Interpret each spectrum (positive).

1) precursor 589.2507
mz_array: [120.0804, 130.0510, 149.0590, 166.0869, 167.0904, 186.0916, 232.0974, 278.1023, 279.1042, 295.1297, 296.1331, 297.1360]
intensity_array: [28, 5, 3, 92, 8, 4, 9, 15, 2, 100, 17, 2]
ion: ["C8H10N+", "C5H8NO3+", null, "C9H12NO2+", null, null, "C13H14NO3+", null, null, "C14H19N2O5+", null, null]
Result: Composition C28H37N4O10+; not identified further. Likely class: Carboxylic acids and derivatives. (p = 1.00). Retention time: 87 s.

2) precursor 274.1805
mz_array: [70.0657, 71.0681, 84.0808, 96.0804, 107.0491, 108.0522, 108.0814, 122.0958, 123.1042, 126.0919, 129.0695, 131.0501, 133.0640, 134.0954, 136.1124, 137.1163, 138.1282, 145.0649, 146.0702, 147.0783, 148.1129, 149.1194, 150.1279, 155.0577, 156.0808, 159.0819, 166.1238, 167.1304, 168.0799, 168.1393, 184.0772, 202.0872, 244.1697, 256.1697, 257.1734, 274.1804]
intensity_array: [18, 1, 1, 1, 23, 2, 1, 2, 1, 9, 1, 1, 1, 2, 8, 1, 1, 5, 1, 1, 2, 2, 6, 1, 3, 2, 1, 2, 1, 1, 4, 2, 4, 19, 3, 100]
ion: ["C4H8N+", null, "C5H10N+ (C12H14O2 lost)", null, "C7H7O+ (C10H17NO lost)", null, "C7H10N+ (C10H14O2 lost)", "C8H12N+ (C9H12O2 lost)", null, "C7H12NO+ (C10H12O lost)", null, "C9H7O+ (C8H17NO lost)", "C9H9O+ (C8H15NO lost)", "C9H12N+ (C8H12O2 lost)", "C9H14N+ (C8H10O2 lost)", null, null, "C10H9O+ (C7H15NO lost)", null, null, "C10H14N+ (C7H10O2 lost)", null, "C10H16N+ (C7H8O2 lost)", null, "C11H10N+ (C6H14O2 lost)", "C11H11O+ (C6H13NO lost)", "C10H16NO+ (C7H8O lost)", null, null, "C10H18NO+ (C7H6O lost)", null, "C12H12NO2+ (C5H12 lost)", "C16H22NO+ (CH2O lost)", "C17H22NO+ (H2O lost)", null, "precursor"]
Result: Likely formula C17H23NO2 ([M+H]+, ion C17H24NO2+). (p = 0.74). Retention time: 183 s.

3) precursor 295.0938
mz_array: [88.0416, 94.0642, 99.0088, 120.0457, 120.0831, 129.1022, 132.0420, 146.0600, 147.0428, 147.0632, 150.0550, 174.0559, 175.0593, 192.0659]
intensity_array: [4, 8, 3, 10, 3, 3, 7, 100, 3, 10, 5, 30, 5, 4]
ion: [null, "C6H8N+", null, "C7H6NO+ (C6H9NO5 lost)", null, null, null, "C9H8NO+ (C4H7NO5 lost)", null, null, "C8H8NO2+ (C5H7NO4 lost)", "C10H8NO2+ (C3H7NO4 lost)", null, "C10H10NO3+ (C3H5NO3 lost)"]
Result: Likely formula C13H14N2O6 ([M+H]+, ion C13H15N2O6+). (p = 1.00). Retention time: 177 s.
Structure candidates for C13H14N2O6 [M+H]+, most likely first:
- Nc1ccccc1C(=O)CC(NC(=O)CC(=O)O)C(=O)O (in silico): 17%
- other: 83%

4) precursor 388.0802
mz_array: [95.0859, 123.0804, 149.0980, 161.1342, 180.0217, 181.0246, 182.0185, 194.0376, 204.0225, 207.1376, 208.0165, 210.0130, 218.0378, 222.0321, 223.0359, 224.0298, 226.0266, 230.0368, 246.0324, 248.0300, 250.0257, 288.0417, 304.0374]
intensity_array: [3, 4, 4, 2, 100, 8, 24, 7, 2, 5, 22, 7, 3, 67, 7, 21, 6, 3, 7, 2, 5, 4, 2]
ion: [null, null, "C10H13O+", null, "C9H7ClNO+", null, null, "C10H9ClNO+ (C6H10O7 lost)", null, "C13H19O2+ (C3ClNO6 lost)", "C10H7ClNO2+ (C6H12O6 lost)", null, null, "C11H9ClNO2+ (C5H10O6 lost)", null, null, "C10H9ClNO3+ (C6H10O5 lost)", null, "C13H9ClNO2+ (C3H10O6 lost)", null, "C12H9ClNO3+ (C4H10O5 lost)", null, null]
Result: Likely formula C16H18ClNO8 ([M+H]+, ion C16H19ClNO8+). (p = 0.95). Retention time: 190 s.

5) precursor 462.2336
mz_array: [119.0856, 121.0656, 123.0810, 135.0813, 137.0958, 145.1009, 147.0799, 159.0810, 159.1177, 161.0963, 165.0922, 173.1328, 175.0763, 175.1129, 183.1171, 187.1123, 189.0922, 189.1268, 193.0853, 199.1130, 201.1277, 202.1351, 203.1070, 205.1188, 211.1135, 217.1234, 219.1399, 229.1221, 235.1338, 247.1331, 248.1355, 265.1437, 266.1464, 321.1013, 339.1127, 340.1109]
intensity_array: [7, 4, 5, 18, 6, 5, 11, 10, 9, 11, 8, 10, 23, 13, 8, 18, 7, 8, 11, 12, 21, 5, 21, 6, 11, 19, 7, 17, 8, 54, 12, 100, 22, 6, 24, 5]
ion: ["C9H11+", "C8H9O+", "C8H11O+", "C9H11O+", "C9H13O+", "C11H13+", "C10H11O+", "C11H11O+", "C12H15+", "C11H13O+", "C10H13O2+", "C13H17+", "C11H11O2+", "C12H15O+", "C14H15+", "C13H15O+", "C12H13O2+", "C13H17O+", "C11H13O3+", "C14H15O+", "C14H17O+", null, "C13H15O2+", null, "C15H15O+", "C14H17O2+", "C14H19O2+", "C15H17O2+", "C14H19O3+", "C15H19O3+", null, "C15H21O4+ (C6H15NO6 lost)", null, null, null, null]
Result: Likely formula C21H32O10 ([M+NH4]+, ion C21H36NO10+). Likely class: Prenol lipids. (p = 0.97). Retention time: 114 s.
Structure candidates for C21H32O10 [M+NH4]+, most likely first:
- dihydrophaseic acid 4-O-glucoside, CC(C=CC1(O)C2(C)COC1(C)CC(OC1OC(CO)C(O)C(O)C1O)C2)=CC(=O)O: 27%
- CC1C2(OC3OC(CO)C(O)C(O)C3O)CC34CC(=O)OC3(CC(O)C4C)C1(C)CO2: 5%
- other: 68%

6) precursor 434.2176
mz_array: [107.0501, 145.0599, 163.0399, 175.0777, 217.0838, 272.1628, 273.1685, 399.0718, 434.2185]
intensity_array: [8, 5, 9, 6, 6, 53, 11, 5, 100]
ion: ["C7H7O+", null, "C9H7O3+", "C11H11O2+", null, null, null, null, "precursor"]
Result: Composition C23H32NO7+; not identified further. (p = 0.96). Retention time: 129 s.

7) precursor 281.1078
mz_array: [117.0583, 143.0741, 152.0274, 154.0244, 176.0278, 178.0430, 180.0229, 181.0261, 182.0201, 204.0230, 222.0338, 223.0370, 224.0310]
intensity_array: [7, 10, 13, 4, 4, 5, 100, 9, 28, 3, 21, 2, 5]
ion: [null, null, "C8H7ClN+ (C6H11NO2 lost)", null, "C10H7ClN+ (C4H11NO2 lost)", "C10H9ClN+ (C4H9NO2 lost)", "C9H7ClNO+ (C5H11NO lost)", null, null, null, "C11H9ClNO2+ (C3H9N lost)", null, null]
Result: Composition C14H18ClN2O2+; not identified further. Likely class: Carboxylic acids and derivatives. (p = 0.94). Retention time: 209 s.

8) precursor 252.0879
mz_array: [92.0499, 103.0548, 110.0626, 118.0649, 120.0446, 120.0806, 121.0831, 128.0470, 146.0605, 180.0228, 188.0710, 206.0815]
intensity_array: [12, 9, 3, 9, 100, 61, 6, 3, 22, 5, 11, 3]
ion: ["C6H6N+ (C6H8O5 lost)", "C8H7+ (C4H7NO5 lost)", null, "C8H8N+ (C4H6O5 lost)", "C7H6NO+ (C5H8O4 lost)", "C8H10N+ (C4H4O5 lost)", null, null, "C9H8NO+ (C3H6O4 lost)", null, "C11H10NO2+ (CH2O2 + H2O lost)", null]
Result: Likely formula C12H13NO5 ([M+H]+, ion C12H14NO5+). (p = 0.97). Retention time: 194 s.

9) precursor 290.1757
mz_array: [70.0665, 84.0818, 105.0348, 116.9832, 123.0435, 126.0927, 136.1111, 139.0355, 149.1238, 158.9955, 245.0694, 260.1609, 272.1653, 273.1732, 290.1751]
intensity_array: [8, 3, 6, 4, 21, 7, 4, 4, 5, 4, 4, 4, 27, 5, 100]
ion: ["C4H8N+", "C5H10N+", "C7H5O+ (C10H19NO2 lost)", null, "C7H7O2+ (C10H17NO lost)", "C7H12NO+ (C10H12O2 lost)", "C9H14N+ (C8H10O3 lost)", null, null, null, null, null, "C17H22NO2+ (H2O lost)", null, "precursor"]
Result: Best ion formula, uncertain: C17H24NO3+. (p = 0.83). Retention time: 116 s.

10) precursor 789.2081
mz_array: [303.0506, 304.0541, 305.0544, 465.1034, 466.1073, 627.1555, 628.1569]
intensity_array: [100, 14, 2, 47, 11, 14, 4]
ion: ["C15H11O7+", null, null, "C21H21O12+", null, "C27H31O17+ (C6H10O5 lost)", null]
Result: Composition C33H41O22+; not identified further. Likely class: Flavonoids. (p = 0.99). Retention time: 168 s.

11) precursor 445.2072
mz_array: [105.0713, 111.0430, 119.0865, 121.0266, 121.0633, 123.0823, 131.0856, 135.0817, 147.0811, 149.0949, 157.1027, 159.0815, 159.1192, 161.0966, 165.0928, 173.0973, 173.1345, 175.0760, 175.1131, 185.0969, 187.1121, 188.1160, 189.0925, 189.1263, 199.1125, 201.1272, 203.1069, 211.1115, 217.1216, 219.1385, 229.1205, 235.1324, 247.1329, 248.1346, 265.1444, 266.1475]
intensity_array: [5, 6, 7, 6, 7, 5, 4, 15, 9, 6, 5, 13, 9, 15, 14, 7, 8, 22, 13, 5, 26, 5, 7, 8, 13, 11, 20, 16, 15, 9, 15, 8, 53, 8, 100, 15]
ion: ["C8H9+", "C6H7O2+", "C9H11+", null, null, "C8H11O+", "C10H11+", "C9H11O+", "C10H11O+", "C10H13O+", "C12H13+", "C11H11O+", "C12H15+", "C11H13O+", null, "C12H13O+", "C13H17+", "C11H11O2+", null, null, "C13H15O+", null, "C12H13O2+", null, "C14H15O+", "C14H17O+", null, "C15H15O+", "C14H17O2+", null, "C15H17O2+", null, "C15H19O3+ (C6H14O7 lost)", null, "C15H21O4+ (C6H12O6 lost)", null]
Result: Level 3: C21H32O10 | [M+H]+ | CC(C=CC1(O)C2(C)COC1(C)CC(OC1OC(CO)C(O)C(O)C1O)C2)=CC(=O)O or isomer. Compound class: Lipids and lipid-like molecules > Prenol lipids. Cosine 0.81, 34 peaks. Retention time: 113 s.

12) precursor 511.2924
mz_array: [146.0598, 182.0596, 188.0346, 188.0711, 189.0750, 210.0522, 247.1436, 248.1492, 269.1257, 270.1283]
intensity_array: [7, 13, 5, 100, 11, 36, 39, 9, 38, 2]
ion: ["C9H8NO+", "C12H8NO+", "C10H6NO3+", "C11H10NO2+", null, "C8H8N3O4+", null, null, "C11H17N4O4+", null]
Result: Composition C28H39N4O5+; not identified further. Another ion of the same compound would help confirm this. (p = 0.93). Retention time: 80 s.

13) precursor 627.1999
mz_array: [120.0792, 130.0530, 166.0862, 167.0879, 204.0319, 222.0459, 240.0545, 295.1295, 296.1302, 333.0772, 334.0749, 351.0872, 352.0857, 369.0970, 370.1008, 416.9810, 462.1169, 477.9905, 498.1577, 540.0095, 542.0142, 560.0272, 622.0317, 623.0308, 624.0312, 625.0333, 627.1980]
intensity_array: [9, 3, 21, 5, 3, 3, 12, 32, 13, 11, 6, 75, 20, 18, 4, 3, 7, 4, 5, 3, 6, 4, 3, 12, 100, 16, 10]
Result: Not annotated. Retention time: 90 s.

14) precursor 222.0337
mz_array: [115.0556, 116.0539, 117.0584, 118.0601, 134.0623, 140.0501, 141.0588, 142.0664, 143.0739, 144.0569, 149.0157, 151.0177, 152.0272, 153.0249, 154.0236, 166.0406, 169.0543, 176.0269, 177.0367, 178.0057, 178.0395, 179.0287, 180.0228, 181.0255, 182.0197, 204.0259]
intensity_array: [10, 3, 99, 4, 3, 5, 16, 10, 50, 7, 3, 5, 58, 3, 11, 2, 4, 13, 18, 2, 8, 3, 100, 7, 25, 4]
ion: ["C9H7+ (C2H2ClNO2 lost)", null, null, null, null, "C10H6N+ (CH3ClO2 lost)", null, "C10H8N+ (CHClO2 lost)", null, null, null, null, "C8H7ClN+ (C3H2O2 lost)", null, null, null, null, "C10H7ClN+ (CH2O2 lost)", null, null, null, null, "C9H7ClNO+ (C2H2O lost)", null, null, null]
Result: Composition C11H9ClNO2+; not identified further. Likely class: Indoles and derivatives. (p = 1.00). Retention time: 210 s.

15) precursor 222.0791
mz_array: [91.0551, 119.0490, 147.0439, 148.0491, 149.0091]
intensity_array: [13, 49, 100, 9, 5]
ion: ["C7H7+ (C4H5NO4 lost)", "C8H7O+ (C3H5NO3 lost)", "C9H7O2+ (C2H5NO2 lost)", null, null]
Result: Composition C11H12NO4+; not identified further. (p = 1.00). Retention time: 136 s.

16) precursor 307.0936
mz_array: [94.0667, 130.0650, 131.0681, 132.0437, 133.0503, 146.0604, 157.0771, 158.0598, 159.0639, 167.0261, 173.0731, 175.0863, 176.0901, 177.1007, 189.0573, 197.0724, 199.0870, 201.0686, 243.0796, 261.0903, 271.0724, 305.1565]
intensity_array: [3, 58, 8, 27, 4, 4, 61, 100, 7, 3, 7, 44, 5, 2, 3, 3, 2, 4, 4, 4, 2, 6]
ion: [null, "C9H8N+ (C5H7NO6 lost)", null, "C8H6NO+ (C6H9NO5 lost)", null, null, "C10H9N2+ (C4H6O6 lost)", "C10H8NO+ (C4H7NO5 lost)", null, null, "C10H9N2O+ (C4H6O5 lost)", "C10H11N2O+ (C4H4O5 lost)", null, null, null, null, null, null, "C13H11N2O3+ (CH2O2 + H2O lost)", null, null, null]
Result: Likely formula C14H14N2O6 ([M+H]+, ion C14H15N2O6+). (p = 0.96). Retention time: 132 s.

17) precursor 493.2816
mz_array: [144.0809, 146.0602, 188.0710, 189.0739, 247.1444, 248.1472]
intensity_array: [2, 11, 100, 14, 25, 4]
ion: [null, "C9H8NO+", "C11H10NO2+", null, "C14H19N2O2+", null]
Result: Composition C28H37N4O4+; not identified further. (p = 0.99). Retention time: 80 s.
Structure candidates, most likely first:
- Hypaphorine, C[N+](C)(C)C(Cc1c[nH]c2ccccc12)C(=O)O as [2M+H]+: 30%
- 3-(1H-indol-3-yl)-2-(propylamino)propanoic acid, CCCNC(Cc1c[nH]c2ccccc12)C(=O)O as [2M+H]+: 20%
- 3-(1H-indol-3-yl)-2-(propan-2-ylamino)propanoic acid, CC(C)NC(Cc1c[nH]c2ccccc12)C(=O)O as [2M+H]+: 8%
- 3-(1H-indol-3-yl)-3-(propan-2-ylamino)propanoic acid, CC(C)NC(CC(=O)O)c1c[nH]c2ccccc12 as [2M+H]+: 3%
- other: 39%

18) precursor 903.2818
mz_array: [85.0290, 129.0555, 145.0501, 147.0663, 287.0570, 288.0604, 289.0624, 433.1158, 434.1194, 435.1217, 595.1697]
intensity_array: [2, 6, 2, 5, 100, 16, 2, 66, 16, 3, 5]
ion: [null, "C6H9O3+", null, "C6H11O4+", "C15H11O6+", null, null, null, null, null, null]
Result: Likely formula C39H50O24 ([M+H]+, ion C39H51O24+). Likely class: Flavonoids. (p = 0.99). Retention time: 199 s.
Structure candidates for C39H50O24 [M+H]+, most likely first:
- CC1OC(Oc2c(-c3ccc(O)cc3)oc3cc(OC4OC(C)C(O)C(O)C4OC4OC(CO)C(O)C(O)C4OC4OC(CO)C(O)C(O)C4O)cc(O)c3c2=O)C(O)C(O)C1O: 14%
- CC1OC(OCC2OC(Oc3c(-c4ccc(O)cc4)oc4cc(OC5OC(C)C(O)C(O)C5O)cc(O)c4c3=O)C(OC3OC(CO)C(O)C(O)C3O)C(O)C2O)C(O)C(O)C1O: 8%
- CC1OC(Oc2cc(O)c3c(=O)c(OC4OC(CO)C(O)C(O)C4OC4OC(C)C(O)C(OC5OC(CO)C(O)C(O)C5O)C4O)c(-c4ccc(O)cc4)oc3c2)C(O)C(O)C1O (in silico): 7%
- other: 71%

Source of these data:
Source given for the study: food metagenome
MS platform: maXis
Study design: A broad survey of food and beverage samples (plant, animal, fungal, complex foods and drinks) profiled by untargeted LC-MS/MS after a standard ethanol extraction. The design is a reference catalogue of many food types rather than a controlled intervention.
This injection: food category: food_source_plant; material: Lentils_dry_cooked_NS_as_to_fat_added_in_cooking; extract: ethanol-water (19:1); setting: solid material, frozen; method: C18 reverse phase UHPLC, ESI positive, Bruker maXis impact HD
Data set: GFOP - Food - Beverage - Data set 1
